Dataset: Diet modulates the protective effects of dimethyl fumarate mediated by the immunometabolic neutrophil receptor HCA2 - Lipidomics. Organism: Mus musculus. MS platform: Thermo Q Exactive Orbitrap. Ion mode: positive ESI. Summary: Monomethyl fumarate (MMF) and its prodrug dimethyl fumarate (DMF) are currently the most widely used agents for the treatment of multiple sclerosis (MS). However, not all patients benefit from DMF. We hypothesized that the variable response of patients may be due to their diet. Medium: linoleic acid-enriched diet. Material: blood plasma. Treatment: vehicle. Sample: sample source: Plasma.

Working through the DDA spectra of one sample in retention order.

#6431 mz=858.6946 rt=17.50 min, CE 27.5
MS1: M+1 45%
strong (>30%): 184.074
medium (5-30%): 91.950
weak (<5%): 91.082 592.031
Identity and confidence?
Level 3: PC 41:1 | C49H96NO8P | [M+H]+.
Peak assignments: 184.074: C5H15NO4P+

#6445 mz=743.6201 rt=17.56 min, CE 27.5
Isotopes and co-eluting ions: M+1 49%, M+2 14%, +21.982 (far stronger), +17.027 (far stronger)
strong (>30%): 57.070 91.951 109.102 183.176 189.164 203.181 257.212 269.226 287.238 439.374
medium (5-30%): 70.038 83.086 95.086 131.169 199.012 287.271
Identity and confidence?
Ion C47H83O6+, likely [M+H]+ of C47H82O6; structure open. Class: Glycerolipids.
Peak assignments: 287.238: C20H31O+ | 269.226: C20H29+ | 257.212: C15H29O3+ | 203.181: C15H23+ | 189.164: C14H21+ | 183.176: C12H23O+ | 109.102: C8H13+ | 95.086: C7H11+ | 83.086: C6H11+ | 57.070: C4H9+

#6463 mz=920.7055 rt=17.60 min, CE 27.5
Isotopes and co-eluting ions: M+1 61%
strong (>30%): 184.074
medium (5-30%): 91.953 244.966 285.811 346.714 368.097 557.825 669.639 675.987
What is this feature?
Fragments are those of a phosphatidylcholine. Mass fits PC 46:5, C54H98NO8P, as [M+H]+. Sum composition; the individual chains are not resolved.
Peak assignments: 184.074: C5H15NO4P+

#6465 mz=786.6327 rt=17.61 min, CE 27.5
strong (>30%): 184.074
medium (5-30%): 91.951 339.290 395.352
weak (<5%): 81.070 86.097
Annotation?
Ion C45H89NO7P+, likely [M+H]+ of C45H88NO7P; structure open. Class: Glycerophospholipids.
Peak assignments: 395.352: C25H47O3+ | 339.290: C21H39O3+ | 184.074: C5H15NO4P+ | 86.097: C5H12N+ | 81.070: C6H9+

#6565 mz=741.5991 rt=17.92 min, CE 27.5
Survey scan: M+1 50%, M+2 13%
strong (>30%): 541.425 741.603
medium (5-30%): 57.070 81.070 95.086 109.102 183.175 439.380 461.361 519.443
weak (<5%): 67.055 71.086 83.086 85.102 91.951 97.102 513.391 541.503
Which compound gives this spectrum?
Ion formula probably C45H82NaO6+.
Peak assignments: 741.603: C45H82NaO6+ (precursor) | 541.503: C37H65O2+ | 541.425: C33H58NaO4+ | 513.391: C31H54NaO4+ | 183.175: C12H23O+ | 109.102: C8H13+ | 97.102: C7H13+ | 95.086: C7H11+ | 85.102: C6H13+ | 83.086: C6H11+ | 81.070: C6H9+ | 71.086: C5H11+ | 67.055: C5H7+ | 57.070: C4H9+

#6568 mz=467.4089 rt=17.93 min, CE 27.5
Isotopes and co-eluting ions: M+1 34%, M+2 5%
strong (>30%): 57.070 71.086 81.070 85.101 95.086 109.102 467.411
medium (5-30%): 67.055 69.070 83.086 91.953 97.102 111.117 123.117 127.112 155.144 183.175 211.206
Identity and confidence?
Composition C29H55O4+; not identified further. Class: Glycerolipids. May be an in-source fragment.
Peak assignments: 467.411: C29H55O4+ (precursor) | 211.206: C14H27O+ | 183.175: C12H23O+ | 155.144: C10H19O+ | 127.112: C8H15O+ | 123.117: C9H15+ | 111.117: C8H15+ | 109.102: C8H13+ | 97.102: C7H13+ | 95.086: C7H11+ | 85.101: C6H13+ | 83.086: C6H11+ | 81.070: C6H9+ | 71.086: C5H11+ | 69.070: C5H9+ | 67.055: C5H7+ | 57.070: C4H9+

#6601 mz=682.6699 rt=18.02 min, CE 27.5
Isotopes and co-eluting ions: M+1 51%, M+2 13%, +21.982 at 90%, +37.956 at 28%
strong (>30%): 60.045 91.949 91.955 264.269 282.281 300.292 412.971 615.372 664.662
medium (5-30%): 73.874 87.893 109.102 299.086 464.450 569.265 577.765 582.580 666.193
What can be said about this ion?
[M+H]+ of Cer 43:0;O3, C43H87NO4.
Peak assignments: 664.662: C43H86NO3+ (loss of H2O) | 582.580: C37H76NO3+ | 300.292: C18H38NO2+ | 282.281: C18H36NO+ | 264.269: C18H34N+ | 109.102: C8H13+ | 60.045: C2H6NO+

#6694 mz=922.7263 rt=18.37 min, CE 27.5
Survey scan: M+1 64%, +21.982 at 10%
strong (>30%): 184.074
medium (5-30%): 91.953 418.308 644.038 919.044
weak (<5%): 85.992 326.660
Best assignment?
PC 46:4, C54H100NO8P, [M+H]+; phosphatidylcholine by its class-specific fragments. Only the total of carbons and double bonds is known.
Peak assignments: 418.308: C22H45NO4P+ | 184.074: C5H15NO4P+

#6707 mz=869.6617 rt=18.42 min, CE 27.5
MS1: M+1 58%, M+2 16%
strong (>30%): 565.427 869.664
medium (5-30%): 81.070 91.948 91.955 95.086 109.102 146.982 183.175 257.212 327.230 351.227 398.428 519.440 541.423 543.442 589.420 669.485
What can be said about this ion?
Ion formula probably C55H90NaO6+.
Peak assignments: 869.664: C55H90NaO6+ (precursor) | 669.485: C43H66NaO4+ | 589.420: C37H58NaO4+ | 257.212: C15H29O3+ | 183.175: C12H23O+ | 109.102: C8H13+ | 95.086: C7H11+ | 81.070: C6H9+

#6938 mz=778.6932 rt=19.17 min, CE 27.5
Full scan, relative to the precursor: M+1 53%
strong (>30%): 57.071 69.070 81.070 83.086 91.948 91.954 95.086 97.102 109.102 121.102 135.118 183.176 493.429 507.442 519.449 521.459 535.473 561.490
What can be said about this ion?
Composition C48H92NO6+; not identified further. Class: Glycerolipids.
Peak assignments: 561.490: C36H65O4+ | 535.473: C34H63O4+ | 521.459: C33H61O4+ | 507.442: C32H59O4+ | 493.429: C31H57O4+ | 183.176: C12H23O+ | 135.118: C10H15+ | 121.102: C9H13+ | 109.102: C8H13+ | 97.102: C7H13+ | 95.086: C7H11+ | 83.086: C6H11+ | 81.070: C6H9+ | 69.070: C5H9+ | 57.071: C4H9+

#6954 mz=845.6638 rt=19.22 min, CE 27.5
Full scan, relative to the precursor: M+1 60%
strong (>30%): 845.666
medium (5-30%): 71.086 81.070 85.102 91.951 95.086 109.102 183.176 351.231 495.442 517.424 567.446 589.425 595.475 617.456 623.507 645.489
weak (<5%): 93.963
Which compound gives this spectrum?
Ion formula probably C53H90NaO6+.
Peak assignments: 845.666: C53H90NaO6+ (precursor) | 645.489: C41H66NaO4+ | 617.456: C39H62NaO4+ | 589.425: C37H58NaO4+ | 567.446: C37H59O4+ | 183.176: C12H23O+ | 109.102: C8H13+ | 95.086: C7H11+ | 85.102: C6H13+ | 81.070: C6H9+ | 71.086: C5H11+

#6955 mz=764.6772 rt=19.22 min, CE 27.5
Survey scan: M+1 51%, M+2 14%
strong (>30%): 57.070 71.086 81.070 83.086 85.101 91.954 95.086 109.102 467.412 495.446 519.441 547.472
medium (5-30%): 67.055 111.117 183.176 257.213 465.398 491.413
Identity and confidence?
Lipid: TG 44:2 (C47H86O6, [M+NH4]+).
Peak assignments: 547.472: C35H63O4+ | 519.441: C33H59O4+ | 495.446: C31H59O4+ | 491.413: C31H55O4+ | 467.412: C29H55O4+ | 465.398: C29H53O4+ | 257.213: C15H29O3+ | 183.176: C12H23O+ | 111.117: C8H15+ | 109.102: C8H13+ | 95.086: C7H11+ | 85.101: C6H13+ | 83.086: C6H11+ | 81.070: C6H9+ | 71.086: C5H11+ | 67.055: C5H7+ | 57.070: C4H9+

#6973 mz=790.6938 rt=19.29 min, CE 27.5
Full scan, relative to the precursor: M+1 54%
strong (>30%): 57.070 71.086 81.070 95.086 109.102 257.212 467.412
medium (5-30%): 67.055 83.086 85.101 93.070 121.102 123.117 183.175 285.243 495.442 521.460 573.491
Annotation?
Ion C49H92NO6+, likely [M+NH4]+ of C49H88O6; structure open.
Peak assignments: 573.491: C37H65O4+ | 521.460: C33H61O4+ | 495.442: C31H59O4+ | 467.412: C29H55O4+ | 285.243: C17H33O3+ | 257.212: C15H29O3+ | 183.175: C12H23O+ | 123.117: C9H15+ | 121.102: C9H13+ | 109.102: C8H13+ | 95.086: C7H11+ | 93.070: C7H9+ | 85.101: C6H13+ | 83.086: C6H11+ | 81.070: C6H9+ | 71.086: C5H11+ | 67.055: C5H7+ | 57.070: C4H9+

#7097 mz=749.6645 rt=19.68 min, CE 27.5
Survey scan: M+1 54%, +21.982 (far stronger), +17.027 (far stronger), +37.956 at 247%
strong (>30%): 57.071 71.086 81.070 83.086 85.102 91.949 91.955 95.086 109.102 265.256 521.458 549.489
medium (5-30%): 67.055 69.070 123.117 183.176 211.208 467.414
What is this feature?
Ion C47H89O6+, likely [M+H]+ of C47H88O6; structure open. Class: Glycerolipids.
Peak assignments: 549.489: C35H65O4+ | 521.458: C33H61O4+ | 467.414: C29H55O4+ | 265.256: C18H33O+ | 211.208: C14H27O+ | 183.176: C12H23O+ | 123.117: C9H15+ | 109.102: C8H13+ | 95.086: C7H11+ | 85.102: C6H13+ | 83.086: C6H11+ | 81.070: C6H9+ | 71.086: C5H11+ | 69.070: C5H9+ | 67.055: C5H7+ | 57.071: C4H9+

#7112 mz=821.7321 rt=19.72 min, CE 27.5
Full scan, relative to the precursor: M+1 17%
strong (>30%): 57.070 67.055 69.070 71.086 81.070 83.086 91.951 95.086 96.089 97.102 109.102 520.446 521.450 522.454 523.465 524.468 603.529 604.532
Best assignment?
Composition C50H97N2O6+; not identified further. This ion alone may not settle the call.
Peak assignments: 604.532: C38H70NO4+ | 603.529: C34H71N2O6+ | 524.468: C32H62NO4+ | 522.454: C32H60NO4+ | 521.450: C28H61N2O6+ | 109.102: C8H13+ | 97.102: C7H13+ | 95.086: C7H11+ | 83.086: C6H11+ | 81.070: C6H9+ | 71.086: C5H11+ | 69.070: C5H9+ | 67.055: C5H7+ | 57.070: C4H9+

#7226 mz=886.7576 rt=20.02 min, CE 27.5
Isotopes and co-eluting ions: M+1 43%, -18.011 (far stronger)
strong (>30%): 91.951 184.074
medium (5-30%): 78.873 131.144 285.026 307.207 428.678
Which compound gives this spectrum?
[M+H]+ of PC O-44:1, C52H104NO7P (rule-based lipid annotation).
Peak assignments: 184.074: C5H15NO4P+ | 131.144: C8H19O+

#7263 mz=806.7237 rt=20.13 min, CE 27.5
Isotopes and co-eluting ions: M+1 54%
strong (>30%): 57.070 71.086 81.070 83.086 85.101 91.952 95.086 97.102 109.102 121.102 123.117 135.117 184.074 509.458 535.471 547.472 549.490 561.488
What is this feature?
Formula only (level 4): ion C50H96NO6+; adduct uncertain.
Peak assignments: 561.488: C36H65O4+ | 549.490: C35H65O4+ | 547.472: C35H63O4+ | 535.471: C34H63O4+ | 509.458: C32H61O4+ | 135.117: C10H15+ | 123.117: C9H15+ | 121.102: C9H13+ | 109.102: C8H13+ | 97.102: C7H13+ | 95.086: C7H11+ | 85.101: C6H13+ | 83.086: C6H11+ | 81.070: C6H9+ | 71.086: C5H11+ | 57.070: C4H9+

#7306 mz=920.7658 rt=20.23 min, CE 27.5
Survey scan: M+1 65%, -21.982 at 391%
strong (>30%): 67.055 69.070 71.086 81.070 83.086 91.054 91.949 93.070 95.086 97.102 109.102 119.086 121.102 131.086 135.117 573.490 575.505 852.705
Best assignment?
Composition C59H102NO6+; not identified further.
Peak assignments: 852.705: C54H94NO6+ (loss of C5H8) | 575.505: C37H67O4+ | 573.490: C37H65O4+ | 135.117: C10H15+ | 131.086: C10H11+ | 121.102: C9H13+ | 119.086: C9H11+ | 109.102: C8H13+ | 97.102: C7H13+ | 95.086: C7H11+ | 93.070: C7H9+ | 91.054: C7H7+ | 83.086: C6H11+ | 81.070: C6H9+ | 71.086: C5H11+ | 69.070: C5H9+ | 67.055: C5H7+

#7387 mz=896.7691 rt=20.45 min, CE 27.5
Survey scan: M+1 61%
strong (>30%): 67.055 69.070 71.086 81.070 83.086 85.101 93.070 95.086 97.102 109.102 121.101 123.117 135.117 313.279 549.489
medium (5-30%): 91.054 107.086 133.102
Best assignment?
Composition C57H102NO6+; not identified further. Class: Glycerolipids.
Peak assignments: 549.489: C35H65O4+ | 135.117: C10H15+ | 133.102: C10H13+ | 123.117: C9H15+ | 121.101: C9H13+ | 109.102: C8H13+ | 107.086: C8H11+ | 97.102: C7H13+ | 95.086: C7H11+ | 93.070: C7H9+ | 91.054: C7H7+ | 85.101: C6H13+ | 83.086: C6H11+ | 81.070: C6H9+ | 71.086: C5H11+ | 69.070: C5H9+ | 67.055: C5H7+

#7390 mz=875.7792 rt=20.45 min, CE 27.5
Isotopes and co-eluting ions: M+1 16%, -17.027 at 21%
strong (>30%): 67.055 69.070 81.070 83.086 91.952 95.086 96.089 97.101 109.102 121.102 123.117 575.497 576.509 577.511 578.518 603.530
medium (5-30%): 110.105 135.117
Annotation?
Composition C54H103N2O6+; not identified further. This ion alone may not settle the call.
Peak assignments: 603.530: C34H71N2O6+ | 578.518: C36H68NO4+ | 577.511: C32H69N2O6+ | 575.497: C32H67N2O6+ | 135.117: C10H15+ | 123.117: C9H15+ | 121.102: C9H13+ | 109.102: C8H13+ | 97.101: C7H13+ | 95.086: C7H11+ | 83.086: C6H11+ | 81.070: C6H9+ | 69.070: C5H9+ | 67.055: C5H7+

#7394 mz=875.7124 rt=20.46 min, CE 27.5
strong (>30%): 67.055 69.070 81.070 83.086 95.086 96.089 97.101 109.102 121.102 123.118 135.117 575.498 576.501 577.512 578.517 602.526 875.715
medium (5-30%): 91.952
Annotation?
Ion formula probably C55H96NaO6+.
Peak assignments: 875.715: C55H96NaO6+ (precursor) | 575.498: C35H68NaO4+ | 135.117: C10H15+ | 123.118: C9H15+ | 121.102: C9H13+ | 109.102: C8H13+ | 97.101: C7H13+ | 95.086: C7H11+ | 83.086: C6H11+ | 81.070: C6H9+ | 69.070: C5H9+ | 67.055: C5H7+

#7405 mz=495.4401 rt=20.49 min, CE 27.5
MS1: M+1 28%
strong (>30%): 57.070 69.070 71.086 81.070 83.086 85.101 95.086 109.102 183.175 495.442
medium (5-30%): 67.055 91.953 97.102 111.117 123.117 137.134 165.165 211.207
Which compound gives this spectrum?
Composition C31H59O4+; not identified further. Class: Glycerolipids. May be an in-source fragment.
Peak assignments: 495.442: C31H59O4+ (precursor) | 211.207: C14H27O+ | 183.175: C12H23O+ | 165.165: C12H21+ | 137.134: C10H17+ | 123.117: C9H15+ | 111.117: C8H15+ | 109.102: C8H13+ | 97.102: C7H13+ | 95.086: C7H11+ | 85.101: C6H13+ | 83.086: C6H11+ | 81.070: C6H9+ | 71.086: C5H11+ | 69.070: C5H9+ | 67.055: C5H7+ | 57.070: C4H9+

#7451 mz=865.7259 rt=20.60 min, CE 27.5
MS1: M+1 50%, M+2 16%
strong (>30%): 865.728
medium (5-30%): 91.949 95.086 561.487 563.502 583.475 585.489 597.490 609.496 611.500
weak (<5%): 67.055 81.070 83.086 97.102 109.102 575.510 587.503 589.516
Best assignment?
Ion C54H98NaO6+, likely [M+Na]+ of C54H98O6; structure open. Class: Glycerolipids.
Peak assignments: 865.728: C54H98NaO6+ (precursor) | 575.510: C37H67O4+ | 109.102: C8H13+ | 97.102: C7H13+ | 95.086: C7H11+ | 83.086: C6H11+ | 81.070: C6H9+ | 67.055: C5H7+

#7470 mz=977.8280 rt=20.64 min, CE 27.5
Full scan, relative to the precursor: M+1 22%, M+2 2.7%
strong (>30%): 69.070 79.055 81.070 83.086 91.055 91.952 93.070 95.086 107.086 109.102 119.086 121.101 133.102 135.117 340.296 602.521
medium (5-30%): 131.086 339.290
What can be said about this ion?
Composition C62H109N2O6+; not identified further. This ion alone may not settle the call.
Peak assignments: 602.521: C38H68NO4+ | 339.290: C21H39O3+ | 135.117: C10H15+ | 133.102: C10H13+ | 131.086: C10H11+ | 121.101: C9H13+ | 119.086: C9H11+ | 109.102: C8H13+ | 107.086: C8H11+ | 95.086: C7H11+ | 93.070: C7H9+ | 91.055: C7H7+ | 83.086: C6H11+ | 81.070: C6H9+ | 79.055: C6H7+ | 69.070: C5H9+

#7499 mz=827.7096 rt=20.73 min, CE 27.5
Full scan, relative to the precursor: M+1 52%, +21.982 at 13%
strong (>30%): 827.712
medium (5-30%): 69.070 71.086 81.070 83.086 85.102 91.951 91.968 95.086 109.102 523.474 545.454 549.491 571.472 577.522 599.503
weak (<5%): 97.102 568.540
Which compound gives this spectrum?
Ion C51H96NaO6+, likely [M+Na]+ of C51H96O6; structure open. Class: Glycerolipids.
Peak assignments: 827.712: C51H96NaO6+ (precursor) | 599.503: C37H68NaO4+ | 571.472: C35H64NaO4+ | 109.102: C8H13+ | 97.102: C7H13+ | 95.086: C7H11+ | 85.102: C6H13+ | 83.086: C6H11+ | 81.070: C6H9+ | 71.086: C5H11+ | 69.070: C5H9+

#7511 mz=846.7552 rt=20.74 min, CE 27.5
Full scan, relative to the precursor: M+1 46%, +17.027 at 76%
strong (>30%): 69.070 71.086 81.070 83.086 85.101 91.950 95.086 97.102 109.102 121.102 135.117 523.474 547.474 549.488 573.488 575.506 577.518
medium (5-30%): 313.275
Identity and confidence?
Composition C53H100NO6+; not identified further. Class: Glycerolipids.
Peak assignments: 577.518: C37H69O4+ | 575.506: C37H67O4+ | 573.488: C37H65O4+ | 549.488: C35H65O4+ | 547.474: C35H63O4+ | 523.474: C33H63O4+ | 313.275: C19H37O3+ | 135.117: C10H15+ | 121.102: C9H13+ | 109.102: C8H13+ | 97.102: C7H13+ | 95.086: C7H11+ | 85.101: C6H13+ | 83.086: C6H11+ | 81.070: C6H9+ | 71.086: C5H11+ | 69.070: C5H9+

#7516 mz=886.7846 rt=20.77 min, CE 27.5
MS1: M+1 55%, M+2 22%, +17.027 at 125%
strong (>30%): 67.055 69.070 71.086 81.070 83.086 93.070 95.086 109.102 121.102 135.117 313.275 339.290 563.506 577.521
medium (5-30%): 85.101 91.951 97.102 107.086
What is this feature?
Composition C56H104NO6+; not identified further. Class: Glycerolipids.
Peak assignments: 577.521: C37H69O4+ | 563.506: C36H67O4+ | 339.290: C21H39O3+ | 313.275: C19H37O3+ | 135.117: C10H15+ | 121.102: C9H13+ | 109.102: C8H13+ | 107.086: C8H11+ | 97.102: C7H13+ | 95.086: C7H11+ | 93.070: C7H9+ | 85.101: C6H13+ | 83.086: C6H11+ | 81.070: C6H9+ | 71.086: C5H11+ | 69.070: C5H9+ | 67.055: C5H7+

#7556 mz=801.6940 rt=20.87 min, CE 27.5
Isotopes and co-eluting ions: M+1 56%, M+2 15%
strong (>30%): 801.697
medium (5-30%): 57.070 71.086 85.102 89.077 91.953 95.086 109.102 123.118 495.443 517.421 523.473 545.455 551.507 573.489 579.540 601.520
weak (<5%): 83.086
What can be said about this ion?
Ion formula probably C49H94NaO6+.
Peak assignments: 801.697: C49H94NaO6+ (precursor) | 601.520: C37H70NaO4+ | 579.540: C37H71O4+ | 573.489: C35H66NaO4+ | 545.455: C33H62NaO4+ | 517.421: C31H58NaO4+ | 123.118: C9H15+ | 109.102: C8H13+ | 95.086: C7H11+ | 85.102: C6H13+ | 83.086: C6H11+ | 71.086: C5H11+ | 57.070: C4H9+

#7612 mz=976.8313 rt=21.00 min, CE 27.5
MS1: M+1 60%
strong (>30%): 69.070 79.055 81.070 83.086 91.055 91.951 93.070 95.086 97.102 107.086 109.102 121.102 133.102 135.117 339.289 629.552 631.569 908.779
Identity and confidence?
Composition C63H110NO6+; not identified further.
Peak assignments: 908.779: C58H102NO6+ (loss of C5H8) | 631.569: C41H75O4+ | 629.552: C41H73O4+ | 339.289: C21H39O3+ | 135.117: C10H15+ | 133.102: C10H13+ | 121.102: C9H13+ | 109.102: C8H13+ | 107.086: C8H11+ | 97.102: C7H13+ | 95.086: C7H11+ | 93.070: C7H9+ | 91.055: C7H7+ | 83.086: C6H11+ | 81.070: C6H9+ | 79.055: C6H7+ | 69.070: C5H9+
